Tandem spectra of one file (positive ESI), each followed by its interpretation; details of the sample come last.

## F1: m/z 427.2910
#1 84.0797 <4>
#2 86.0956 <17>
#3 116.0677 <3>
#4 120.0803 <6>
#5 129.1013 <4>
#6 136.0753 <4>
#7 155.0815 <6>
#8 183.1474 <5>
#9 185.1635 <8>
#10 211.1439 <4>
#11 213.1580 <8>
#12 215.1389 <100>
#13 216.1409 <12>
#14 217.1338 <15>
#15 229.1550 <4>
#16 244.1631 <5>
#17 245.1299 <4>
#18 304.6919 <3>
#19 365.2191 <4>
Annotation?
Fragments: 215.1389 C10H19N2O3+, 86.0956 C5H12N+. C21H39N4O5+; most likely C21H38N4O5 as [M+H]+. No structure assigned. Class: Polypeptides. Estimated probability 0.94. It comes off at 150 s.
Chance of each structure for C21H38N4O5 [M+H]+: CC(C)CC(NC(=O)C(N)C(C)C)C(=O)N1CCCC1C(=O)NC(C(=O)O)C(C)C (30%); CCC(C)C(NC(=O)C(N)C(C)C)C(=O)N1CCCC1C(=O)NC(C(=O)O)C(C)C (in silico) (6%); CC(C)CC(N)C(=O)NC(C(=O)N1CCCC1C(=O)NC(C(=O)O)C(C)C)C(C)C (in silico) (3%); CCC(C)C(N)C(=O)NC(C(=O)N1CCCC1C(=O)NC(C(=O)O)C(C)C)C(C)C (in silico) (3%); other (58%)

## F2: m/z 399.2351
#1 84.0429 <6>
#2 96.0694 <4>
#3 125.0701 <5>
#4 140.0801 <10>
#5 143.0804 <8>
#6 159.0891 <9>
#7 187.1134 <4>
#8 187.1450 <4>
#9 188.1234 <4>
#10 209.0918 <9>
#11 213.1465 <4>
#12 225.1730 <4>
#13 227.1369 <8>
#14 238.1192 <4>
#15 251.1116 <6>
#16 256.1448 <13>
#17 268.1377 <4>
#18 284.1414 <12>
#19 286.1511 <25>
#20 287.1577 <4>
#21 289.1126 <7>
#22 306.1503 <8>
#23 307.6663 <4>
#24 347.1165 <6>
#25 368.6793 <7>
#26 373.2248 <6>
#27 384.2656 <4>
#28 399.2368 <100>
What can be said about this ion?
Unknown. It comes off at 113 s.

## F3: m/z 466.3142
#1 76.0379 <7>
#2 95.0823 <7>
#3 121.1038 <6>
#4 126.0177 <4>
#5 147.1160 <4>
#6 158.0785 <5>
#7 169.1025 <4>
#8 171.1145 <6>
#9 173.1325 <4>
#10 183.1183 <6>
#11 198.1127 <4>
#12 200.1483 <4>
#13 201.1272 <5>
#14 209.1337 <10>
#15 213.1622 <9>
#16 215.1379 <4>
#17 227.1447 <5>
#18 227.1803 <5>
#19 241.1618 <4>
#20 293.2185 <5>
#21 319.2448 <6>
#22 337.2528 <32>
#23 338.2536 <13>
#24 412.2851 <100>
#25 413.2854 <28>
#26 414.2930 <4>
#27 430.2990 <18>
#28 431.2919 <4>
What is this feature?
Main product ions: 413.2854 C23H41O6+, 412.2851 C26H38NO3+, 337.2528 C24H33O+, 319.2448 C17H35O5+, 213.1622 C16H21+, 173.1325 C13H17+. Level 3: C26H43NO6 | [M+H]+ | glycocholic acid or isomer | CC(CCC(=O)NCC(=O)O)C1CCC2C3C(O)CC4CC(O)CCC4(C)C3CC(O)C12C. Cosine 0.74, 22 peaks. It comes off at 191 s.

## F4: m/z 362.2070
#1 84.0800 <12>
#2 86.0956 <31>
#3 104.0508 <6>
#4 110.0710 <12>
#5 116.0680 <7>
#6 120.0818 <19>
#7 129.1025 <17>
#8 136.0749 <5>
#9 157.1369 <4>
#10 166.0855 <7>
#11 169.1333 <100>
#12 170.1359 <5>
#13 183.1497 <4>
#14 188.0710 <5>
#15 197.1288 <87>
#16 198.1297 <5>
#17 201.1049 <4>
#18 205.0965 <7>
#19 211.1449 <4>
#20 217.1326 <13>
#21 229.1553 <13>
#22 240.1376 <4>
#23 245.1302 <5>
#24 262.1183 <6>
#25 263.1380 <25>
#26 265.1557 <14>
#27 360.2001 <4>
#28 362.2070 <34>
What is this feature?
Fragments: 263.1380 C14H19N2O3+, 197.1288 C10H17N2O2+, 169.1333 C9H17N2O+, 86.0956 C5H12N+. C19H28N3O4+; most likely C19H27N3O4 as [M+H]+. No structure assigned. Estimated probability 0.97. It comes off at 147 s.
Chance of each structure for C19H27N3O4 [M+H]+: Pro-Val-Phe, CC(C)C(NC(=O)C1CCCN1)C(=O)NC(Cc1ccccc1)C(=O)O (47%); other (53%)

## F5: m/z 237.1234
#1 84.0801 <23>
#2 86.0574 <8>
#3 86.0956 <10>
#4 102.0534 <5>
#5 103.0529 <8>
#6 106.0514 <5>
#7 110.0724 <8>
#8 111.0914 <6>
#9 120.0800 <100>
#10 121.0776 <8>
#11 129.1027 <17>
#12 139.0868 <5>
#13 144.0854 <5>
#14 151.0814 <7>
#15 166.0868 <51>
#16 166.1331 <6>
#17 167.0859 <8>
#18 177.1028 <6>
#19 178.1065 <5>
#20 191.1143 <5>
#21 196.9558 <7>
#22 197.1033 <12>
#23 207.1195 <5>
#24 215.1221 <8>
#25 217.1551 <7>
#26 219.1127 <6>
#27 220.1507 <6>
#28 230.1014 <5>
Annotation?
Fragment formulas: 166.0868 C9H12NO2+, 129.1027 C6H13N2O+, 86.0956 C5H12N+, 84.0801 C5H10N+. C12H17N2O3+; most likely C12H16N2O3 as [M+H]+. No structure assigned. Class: Carboxylic acids and derivatives. Estimated probability 0.91. It comes off at 48 s.
Chance of each structure for C12H16N2O3 [M+H]+: Ala-phe, CC(N)C(=O)NC(Cc1ccccc1)C(=O)O (22%); beta-Ala-Phe, NCCC(=O)NC(Cc1ccccc1)C(=O)O (16%); other (62%)

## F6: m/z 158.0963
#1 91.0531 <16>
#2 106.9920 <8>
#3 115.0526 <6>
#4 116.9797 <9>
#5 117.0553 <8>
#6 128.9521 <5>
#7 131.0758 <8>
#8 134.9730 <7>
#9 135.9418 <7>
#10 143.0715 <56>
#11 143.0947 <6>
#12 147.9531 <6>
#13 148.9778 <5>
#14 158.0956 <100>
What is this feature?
Peaks explained: 115.0526 C9H7+, 91.0531 C7H7+. C11H12N+; most likely C11H11N as [M+H]+. No structure assigned. Estimated probability 0.95. It comes off at 100 s.
Chance of each structure for C11H11N [M+H]+: 5-ethenyl-3-methyl-1H-indole, C=Cc1ccc2[nH]cc(C)c2c1 (11%); 2,6-Dimethylquinoline, Cc1ccc2nc(C)ccc2c1 (6%); 7-ethynyl-2-methyl-5,6-dihydro-1H-indole, C#CC1=c2[nH]c(C)cc2=CCC1 (6%); other (77%)

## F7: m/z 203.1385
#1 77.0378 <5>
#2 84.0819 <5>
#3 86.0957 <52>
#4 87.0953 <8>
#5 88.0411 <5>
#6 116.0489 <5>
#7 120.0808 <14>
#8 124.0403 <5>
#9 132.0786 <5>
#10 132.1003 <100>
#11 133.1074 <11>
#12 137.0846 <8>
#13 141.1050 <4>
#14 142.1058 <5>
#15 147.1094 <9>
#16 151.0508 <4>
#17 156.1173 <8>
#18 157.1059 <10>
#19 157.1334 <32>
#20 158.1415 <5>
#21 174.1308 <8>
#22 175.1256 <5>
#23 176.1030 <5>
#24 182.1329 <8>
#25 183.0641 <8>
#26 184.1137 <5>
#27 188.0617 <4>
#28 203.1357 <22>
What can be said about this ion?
Main product ions: 157.1334 C8H17N2O+, 132.1003 C6H14NO2+, 86.0957 C5H12N+. C9H19N2O3+; most likely C9H18N2O3 as [M+H]+. No structure assigned. Class: Carboxylic acids and derivatives. Estimated probability 0.97. It comes off at 35 s.
Chance of each structure for C9H18N2O3 [M+H]+: Ala-Leu, CC(C)CC(NC(=O)C(C)N)C(=O)O (26%); Ala-Ile, CCC(C)C(NC(=O)C(C)N)C(=O)O (24%); other (50%)

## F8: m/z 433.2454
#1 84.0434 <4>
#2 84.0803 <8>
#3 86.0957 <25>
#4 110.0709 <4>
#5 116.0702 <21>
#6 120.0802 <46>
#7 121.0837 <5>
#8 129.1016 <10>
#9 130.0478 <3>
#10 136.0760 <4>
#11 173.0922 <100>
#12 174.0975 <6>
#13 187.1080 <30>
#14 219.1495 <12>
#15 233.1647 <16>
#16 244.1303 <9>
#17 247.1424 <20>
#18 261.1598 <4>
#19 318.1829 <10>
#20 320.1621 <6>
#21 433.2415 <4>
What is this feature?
Assigned ions: 187.1080 C8H15N2O3+, 173.0922 C7H13N2O3+, 116.0702 C5H10NO2+, 86.0957 C5H12N+. C22H33N4O5+; most likely C22H32N4O5 as [M+H]+. No structure assigned. Estimated probability 0.92. It comes off at 145 s.

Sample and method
Species named by the depositors: Homo sapiens
Mass spectrometer: maXis
Study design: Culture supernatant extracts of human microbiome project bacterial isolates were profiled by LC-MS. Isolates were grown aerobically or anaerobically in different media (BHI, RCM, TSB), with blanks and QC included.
Extract: SPE, 100% methanol elution
Strain: Olsenella uli MSTE5
Medium: brain heart infusion broth
Material: culture supernatant
Setting: anaerobic
Method: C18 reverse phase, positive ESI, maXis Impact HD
Title: HMP cultures full set
Accession: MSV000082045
